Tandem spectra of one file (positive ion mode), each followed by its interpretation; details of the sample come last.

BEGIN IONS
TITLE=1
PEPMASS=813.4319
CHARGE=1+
183.1491 353 C10H19N2O+
187.0707 102
199.1074 101 C9H15N2O3+
211.1434 340 C11H19N2O2+
217.1179 594
268.1651 75
286.1402 136
294.1819 186 C20H24NO+
312.1912 857
313.1948 106
318.1653 564
355.1987 69
383.1908 142
496.2769 94
498.2581 85
510.2924 67
528.3024 999
529.3056 281
579.3135 99
597.3244 626
598.3268 189
813.4345 436 C36H61N8O13+ (precursor)
END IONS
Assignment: Likely formula C36H60N8O13 ([M+H]+, ion C36H61N8O13+). Confidence 0.93. Observed at 258 s.

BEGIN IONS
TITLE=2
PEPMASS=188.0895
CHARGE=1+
98.0579 92 C5H8NO+ loss of C3H6O3
99.0666 26
100.0736 931 C5H10NO+ loss of C3H4O3
101.0767 77
102.0534 30
110.0583 692 C6H8NO+ loss of C2H6O3
111.0422 461 C6H7O2+ loss of C2H7NO2
111.0612 82
112.0464 36
128.0692 999 C6H10NO2+ loss of C2H4O2
129.0712 57
146.0803 82 C6H12NO3+ loss of C2H2O
170.0812 44 C8H12NO3+ loss of H2O
188.0905 22 C8H14NO4+ (precursor)
END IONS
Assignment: The ion is C8H14NO4+. Confidence 1.00. Observed at 325 s.

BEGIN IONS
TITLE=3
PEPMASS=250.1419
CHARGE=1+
100.0356 117
101.1057 210
103.0541 173 C8H7+
105.0684 999 C8H9+
112.0717 111
117.0692 140 C9H9+
120.0437 111 C7H6NO+
122.0925 111
129.1013 444
131.0476 249 C9H7O+
133.0637 775 C9H9O+
145.0611 171
148.0748 341 C9H10NO+
149.0580 296 C9H9O2+
151.0397 193
158.0567 117
159.0444 191
162.0570 199
190.0864 300 C11H12NO2+ loss of C3H8O
215.1105 113
232.1345 199
233.1358 115
END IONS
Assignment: The ion is C14H20NO3+. Confidence 0.92. Observed at 357 s.

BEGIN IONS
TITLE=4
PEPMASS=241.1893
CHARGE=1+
95.0837 472 C7H11+
96.0876 30
101.1056 39
103.0525 85 C8H7+
105.0679 999 C8H9+
106.0713 80
112.0747 44 C6H10NO+
122.0953 33
129.1009 848 C6H13N2O+
130.1041 60
END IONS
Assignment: Precursor ion composition C13H25N2O2+; no structure assigned. Observed at 378 s.

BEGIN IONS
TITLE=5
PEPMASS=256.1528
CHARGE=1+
95.0837 123 C7H11+
97.0991 167 C7H13+
98.0218 242 C4H4NO2+
99.0057 630 C4H3O3+
100.0098 32
102.0894 149 C5H12NO+
116.0326 142 C4H6NO3+
116.1052 40 C6H14NO+
123.1154 999 C9H15+
124.1182 102
129.1009 33
141.1272 40 C9H17O+
158.1538 984 C9H20NO+ loss of C4H2O3
159.1568 75
END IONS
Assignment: Likely formula C13H21NO4 ([M+H]+, ion C13H22NO4+). Confidence 0.92. Observed at 387 s.

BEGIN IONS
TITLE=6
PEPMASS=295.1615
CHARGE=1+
109.9894 57
110.0186 42 C3H5NNaO2+
123.1151 64
129.1006 127 C6H13N2O+
138.0143 110 C4H5NNaO3+
155.0419 999
156.0445 43
171.0072 37
196.1017 33
214.1109 43
232.1198 21
267.1369 99
278.1353 100 C13H21NNaO4+ loss of NH3
285.1481 51
295.1627 395 C13H24N2NaO4+ (precursor)
END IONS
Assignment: Likely formula C13H24N2O4 ([M+Na]+, ion C13H24N2NaO4+). Confidence 0.97. Observed at 388 s.
Chance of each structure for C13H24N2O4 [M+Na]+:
- CC(C)CCCCCC(=O)NC(CC(N)=O)C(=O)O (in silico) (0.11)
- Asn-C9:0, CCCCCCCCC(=O)NC(CC(N)=O)C(=O)O (in silico) (0.05)
- something else (0.84)

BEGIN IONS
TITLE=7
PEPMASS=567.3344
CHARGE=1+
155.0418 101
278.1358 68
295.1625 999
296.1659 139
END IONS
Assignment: Likely formula C13H24N2O4 ([2M+Na]+, ion C26H48N4NaO8+). Class: Carboxylic acids and derivatives. This ion alone may not settle the call. Confidence 0.92. Observed at 389 s.

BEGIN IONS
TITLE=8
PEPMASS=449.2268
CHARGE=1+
112.0740 814 C6H10NO+
114.0897 50 C6H12NO+
130.0857 66 C6H12NO2+
140.0694 61 C7H10NO2+
154.0854 147 C8H12NO2+
156.1003 80 C8H14NO2+
158.0811 166 C7H12NO3+
159.0436 102 C10H7O2+
172.0965 602 C8H14NO3+
200.0921 108
206.0798 72 C11H12NO3+
215.1068 119 C14H15O2+
232.1331 251 C14H18NO2+
250.1433 324 C14H20NO3+
262.1426 53 C15H20NO3+
371.1956 87 C21H27N2O4+ loss of C2H6O3
389.2057 55 C21H29N2O5+ loss of C2H4O2
407.2155 84 C21H31N2O6+ loss of C2H2O
431.2172 999 C23H31N2O6+ loss of H2O
432.2198 266
433.2237 63
449.2282 736 C23H33N2O7+ (precursor)
END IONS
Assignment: Likely formula C23H32N2O7 ([M+H]+, ion C23H33N2O7+). Confidence 0.97. Observed at 428 s.
Chance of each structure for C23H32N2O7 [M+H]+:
- CCCNC1CC(=O)OC1C(O)C(=O)NC(CC(C)C)C1Cc2cccc(O)c2C(=O)O1 (0.13)
- CC(=O)OC(C1CCCN1)C(O)C(=O)NC(CC(C)C)C1Cc2cccc(O)c2C(=O)O1 (in silico) (0.04)
- something else (0.83)

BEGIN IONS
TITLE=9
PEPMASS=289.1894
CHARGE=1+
95.0833 276 C7H11+
105.0683 27
116.0315 25
118.0635 38 C8H8N+
129.1010 59
130.0645 44 C9H8N+
132.0430 133
132.0793 121 C9H10N+
133.0591 98
137.1307 21
142.0629 69 C10H8N+
144.0800 21 C10H10N+
159.0907 165 C10H11N2+
160.0757 999 C10H10NO+
161.0786 89
168.0631 22
172.1696 24
177.1016 392 C10H13N2O+
178.1053 20
271.1808 21 C17H23N2O+ loss of H2O
END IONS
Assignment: Level 3: related to the [M+H]+ ion of Trp-C7:0, CCCCCCC(=O)NC(Cc1c[nH]c2ccccc12)C(=O)O, with -CO (-27.9949 Da). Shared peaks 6, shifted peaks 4. That gives C17H24N2O2 ([M+H]+). The link is tentative. Observed at 430 s.

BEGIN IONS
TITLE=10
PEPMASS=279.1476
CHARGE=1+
95.0855 20
97.0629 22
103.0525 55 C8H7+
105.0682 290 C8H9+
115.0527 58 C9H7+
117.0558 37
117.0684 57 C9H9+
122.0939 42 C8H12N+
129.1031 30
130.0640 569 C9H8N+
131.0672 60
132.0789 40 C9H10N+
143.0719 53
144.0795 999 C10H10N+
145.0826 163
191.0866 41
192.0925 79
202.0774 28
203.0833 36
205.1020 32
220.0882 125
221.0907 23
END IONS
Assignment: Likely formula C18H18N2O ([M+H]+, ion C18H19N2O+). Confidence 0.94. Observed at 439 s.
Chance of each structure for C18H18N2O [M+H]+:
- 2-(1H-indol-3-yl)-N-(2-phenylethyl)acetamide, O=C(Cc1c[nH]c2ccccc12)NCCc1ccccc1 (in silico) (0.16)
- something else (0.84)

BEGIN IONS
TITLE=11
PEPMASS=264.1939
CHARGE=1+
97.0631 33
103.0540 69 C8H7+
104.0808 25
105.0426 27
105.0682 999 C8H9+
106.0720 123
117.0702 59 C9H9+
122.0943 113 C8H12N+
126.9436 31
129.1019 24
129.9879 28
130.0637 65 C9H8N+
133.0206 24
133.0613 45
143.0721 27
144.0795 195 C10H10N+
145.0810 98
148.0750 36
153.0615 23
183.0949 32
213.1567 24
246.1814 37
END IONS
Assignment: Likely formula C16H25NO2 ([M+H]+, ion C16H26NO2+). Confidence 0.98. Observed at 466 s.
Chance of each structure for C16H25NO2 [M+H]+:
- CCCCCC(O)CC(=O)NCCc1ccccc1 (in silico) (0.20)
- something else (0.80)

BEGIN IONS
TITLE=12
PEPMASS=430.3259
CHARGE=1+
95.0830 62 C7H11+
101.1051 53 C5H13N2+
112.0759 43 C6H10NO+
129.1006 890 C6H13N2O+
130.0847 887 C6H12NO2+
131.0888 37
141.1010 59 C7H13N2O+
144.0782 45 C10H10N+
147.1120 972 C6H15N2O2+
148.1125 82
186.1240 137
187.1078 86
204.1335 594 C8H18N3O3+
205.1386 57
209.1897 105 C14H25O+
238.2173 42
246.1411 46 C10H20N3O4+
284.2220 76
355.2948 36
409.1986 37
412.3144 100 C22H42N3O4+ loss of H2O
430.3271 999 C22H44N3O5+ (precursor)
END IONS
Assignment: Likely formula C22H43N3O5 ([M+H]+, ion C22H44N3O5+). Class: Polypeptides. Confidence 0.99. Observed at 484 s.
Chance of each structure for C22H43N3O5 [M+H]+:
- CCCCCCCCCCCC(O)CC(=O)NCC(=O)NC(CCCCN)C(=O)O (in silico) (0.22)
- something else (0.78)

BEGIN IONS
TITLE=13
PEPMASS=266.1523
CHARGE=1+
103.0521 40 C8H7+
105.0681 999 C8H9+
106.0714 75
117.0684 50 C9H9+
122.0953 112 C8H12N+
129.0685 67 C10H9+
147.0795 155 C10H11O+
148.0831 21
END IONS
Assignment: The ion is C18H20NO+. Confidence 0.94. Observed at 501 s.

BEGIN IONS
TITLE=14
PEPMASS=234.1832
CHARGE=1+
95.0835 105 C7H11+
103.0524 133 C8H7+
105.0427 29
105.0682 999 C8H9+
106.0718 75
122.0950 40 C8H12N+
END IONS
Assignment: The ion is C15H24NO+. Confidence 1.00. Observed at 504 s.

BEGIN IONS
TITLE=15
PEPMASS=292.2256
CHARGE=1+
95.0839 24
105.0435 26
105.0683 396 C8H9+
107.0479 50 C7H7O+
108.9601 25
111.1133 30
117.0559 27
120.0793 999 C8H10N+
121.0793 68
122.0945 125 C8H12N+
127.0311 28
129.1003 30
133.1003 27
133.9715 25
139.9992 39
144.0796 27
166.0871 175
168.1371 30
191.9390 26
211.0298 32
234.1825 25
274.2161 60 C18H28NO+ loss of H2O
END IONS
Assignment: Likely formula C18H29NO2 ([M+H]+, ion C18H30NO2+). Confidence 0.98. Observed at 512 s.

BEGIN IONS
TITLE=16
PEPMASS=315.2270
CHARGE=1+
95.0835 322 C7H11+
96.0862 26
98.0224 35 C4H4NO2+
102.0894 23 C5H12NO+
107.0844 29
109.0981 54
116.0327 189 C4H6NO3+
117.0323 31 C8H5O+
123.1166 35 C9H15+
129.9750 43
133.0594 999 C4H9N2O3+
134.0624 75
157.9719 36
165.1640 34 C12H21+
182.1913 22
183.1744 179 C12H23O+
184.1765 29
184.9611 37
185.9679 45
200.2010 236 C12H26NO+
201.2070 27
298.1973 61
END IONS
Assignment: Formula C16H30N2O4, ion [M+H]+. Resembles Asn-C12:0 (CCCCCCCCCCCC(=O)NC(CC(N)=O)C(=O)O) but not peak for peak; possibly an isomer. Chain, branch and double-bond positions are not determined. Observed at 513 s.

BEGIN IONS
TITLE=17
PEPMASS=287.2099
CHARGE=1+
97.0629 27
103.0527 49 C8H7+
105.0681 732 C8H9+
109.0990 23
117.0680 72 C9H9+
122.0955 93 C8H12N+
129.0686 36
130.0634 33
143.0771 23
144.0792 999 C10H10N+
145.0829 123
148.0745 70 C9H10NO+
190.1199 27
274.2165 107
END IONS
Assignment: Likely formula C18H26N2O ([M+H]+, ion C18H27N2O+). Confidence 0.96. Observed at 544 s.

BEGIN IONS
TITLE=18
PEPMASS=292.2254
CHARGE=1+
103.0527 55 C8H7+
105.0685 999 C8H9+
106.0719 54
122.0950 115 C8H12N+
129.0663 30
129.1029 24
130.0643 25
148.0742 202 C9H10NO+
190.1225 39
212.0076 37
233.1560 32
249.1838 63 C16H25O2+ loss of C2H5N
274.2157 148 C18H28NO+ loss of H2O
275.2202 30
END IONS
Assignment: Likely formula C18H29NO2 ([M+H]+, ion C18H30NO2+). Class: Fatty Acyls. Confidence 0.97. Observed at 547 s.
Chance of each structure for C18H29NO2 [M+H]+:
- 3-hydroxydecanoyl phenethylamine, CCCCCCCC(O)CC(=O)NCCc1ccccc1 (in silico) (0.13)
- 10-hydroxy-N-(2-phenylethyl)decanamide, O=C(CCCCCCCCCO)NCCc1ccccc1 (0.07)
- something else (0.80)

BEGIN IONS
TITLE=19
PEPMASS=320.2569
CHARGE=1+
103.0527 21
105.0681 999 C8H9+
106.0710 75
122.0951 218 C8H12N+
123.0980 25
148.0747 51 C9H10NO+
204.1377 24
302.2472 317 C20H32NO+ loss of H2O
303.2503 76
END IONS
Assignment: Likely formula C20H33NO2 ([M+H]+, ion C20H34NO2+). Confidence 1.00. Observed at 562 s.

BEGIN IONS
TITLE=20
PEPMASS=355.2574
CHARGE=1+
95.0833 109 C7H11+
97.0996 51 C7H13+
98.0213 30
99.0780 44 C6H11O+
107.0835 71 C8H11+
109.0994 68 C8H13+
110.1005 30
116.0321 216 C4H6NO3+
121.1003 89 C9H13+
123.1153 42 C9H15+
133.0592 999 C4H9N2O3+
134.0612 33
135.1154 115 C10H15+
139.1101 25
149.1310 81 C11H17+
205.1955 40
223.2053 87 C15H27O+
275.2026 21
338.2353 49
339.2404 24
END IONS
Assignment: Likely formula C19H34N2O4 ([M+H]+, ion C19H35N2O4+). Confidence 0.97. Observed at 573 s.

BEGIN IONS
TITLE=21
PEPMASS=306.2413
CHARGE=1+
103.0510 27
105.0681 999 C8H9+
106.0711 55
107.0833 21
109.0987 25
122.0947 249 C8H12N+
123.0985 38
130.0637 33
148.0750 108 C9H10NO+
190.1257 25
232.1675 23
288.2319 160 C19H30NO+ loss of H2O
289.2346 39
END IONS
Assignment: The ion is C19H32NO2+. Confidence 1.00. Observed at 578 s.

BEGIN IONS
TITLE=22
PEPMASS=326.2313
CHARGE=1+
95.0844 634 C7H11+
97.0997 117 C7H13+
98.0221 119 C4H4NO2+
99.0067 234 C4H3O3+
102.0882 124
105.0674 117 C8H9+
106.0714 119
109.1000 307 C8H13+
116.0321 393 C4H6NO3+
122.0934 168 C8H12N+
137.1321 211 C10H17+
172.9840 213
178.1059 112 C7H16NO4+
211.2069 257
223.0390 119
228.2315 999 C14H30NO+ loss of C4H2O3
229.2325 168
244.1206 147
260.1353 204
290.1682 126
304.6693 154
314.2516 117
END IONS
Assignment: The ion is C18H32NO4+. Confidence 0.95. Observed at 590 s.

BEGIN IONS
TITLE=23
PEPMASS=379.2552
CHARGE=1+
138.0148 71 C4H5NNaO3+
141.1116 16
155.0416 658 C4H8N2NaO3+
156.0435 22
351.2313 20
362.2299 103 C19H33NNaO4+ loss of NH3
363.2323 26
379.2556 999 C19H36N2NaO4+ (precursor)
END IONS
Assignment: Likely formula C19H36N2O4 ([M+Na]+, ion C19H36N2NaO4+). Confidence 1.00. Observed at 616 s.
Chance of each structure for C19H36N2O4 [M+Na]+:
- 4-amino-4-oxo-2-(pentadecanoylamino)butanoic acid, CCCCCCCCCCCCCCC(=O)NC(CC(N)=O)C(=O)O (in silico) (0.09)
- something else (0.91)

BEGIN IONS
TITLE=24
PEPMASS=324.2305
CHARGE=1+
103.0518 32
105.0682 999 C8H9+
106.0715 58
117.0682 61 C9H9+
122.0950 329 C8H12N+
123.0993 28
129.0681 31
143.0847 35
324.2316 204 C22H30NO+ (precursor)
END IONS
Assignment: The ion is C22H30NO+. Confidence 0.99. Observed at 625 s.

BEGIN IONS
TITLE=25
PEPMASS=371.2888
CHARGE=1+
95.0837 130 C7H11+
97.0994 33 C7H13+
98.0219 40 C4H4NO2+
99.0056 34 C4H3O3+
109.0994 72 C8H13+
116.0325 163 C4H6NO3+
123.1154 25 C9H15+
133.0595 999 C4H9N2O3+
134.0623 42
239.2363 146 C16H31O+
256.2634 195 C16H34NO+
257.2659 29
354.2642 143 C20H36NO4+ loss of NH3
355.2674 24
END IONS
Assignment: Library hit: CCCCCCCCCCCCCCCC(=O)NC(CC(N)=O)C(=O)O; C20H38N2O4; [M+H]+. Branching and double-bond position are not determined by this spectrum. Observed at 660 s.

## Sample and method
Organism: Xenorhabdus
Instrument: impact
Preparation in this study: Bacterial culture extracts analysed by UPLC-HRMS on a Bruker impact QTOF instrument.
Dataset: Xenorhabdus Photorhabdus GoetheUni
